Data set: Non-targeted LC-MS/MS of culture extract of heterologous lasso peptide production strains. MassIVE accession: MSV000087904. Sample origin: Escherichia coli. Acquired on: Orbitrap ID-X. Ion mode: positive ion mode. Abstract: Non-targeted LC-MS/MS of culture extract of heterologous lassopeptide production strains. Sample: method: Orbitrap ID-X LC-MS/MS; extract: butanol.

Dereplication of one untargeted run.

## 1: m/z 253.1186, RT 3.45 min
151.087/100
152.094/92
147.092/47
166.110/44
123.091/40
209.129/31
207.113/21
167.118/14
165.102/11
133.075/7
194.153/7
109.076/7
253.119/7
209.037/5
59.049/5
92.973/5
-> Ion C12H17N2O4+, likely [M+H]+ of C12H16N2O4; structure open. (p = 0.88).
Peaks:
- 253.119 C12H17N2O4+ precursor
- 209.129 C11H17N2O2+ loss of CO2
- 207.113 C11H15N2O2+ loss of CH2O2
- 167.118 C9H15N2O+ loss of C3H2O3
- 166.110 C9H14N2O+•
- 165.102 C9H13N2O+ loss of C3H4O3
- 152.094 C8H12N2O+•
- 151.087 C8H11N2O+
- 147.092 C9H11N2+
- 133.075 C8H9N2+
- 123.091 C7H11N2+
- 109.076 C6H9N2+
- 59.049 C3H7O+

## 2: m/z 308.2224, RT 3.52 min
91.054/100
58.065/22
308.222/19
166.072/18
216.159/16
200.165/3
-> Tentative composition C18H30NO3+. (p = 0.61).
Peaks:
- 308.222 C18H30NO3+ precursor
- 216.159 C11H22NO3+ loss of C7H8
- 91.054 C7H7+
- 58.065 C3H8N+

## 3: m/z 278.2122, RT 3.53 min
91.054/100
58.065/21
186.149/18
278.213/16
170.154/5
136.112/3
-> Ion C17H28NO2+, likely [M]+ of C17H28NO2; structure open. Likely class: Benzene and substituted derivatives. (p = 0.90).
Peaks:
- 278.213 C17H28NO2+ precursor
- 186.149 C10H20NO2+ loss of C7H8
- 170.154 C10H20NO+
- 91.054 C7H7+
- 58.065 C3H8N+
Chance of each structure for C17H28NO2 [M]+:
- 0.24 C[N+](C)(CCCCCCCC(=O)O)Cc1ccccc1 (in silico)
- 0.76 none of these
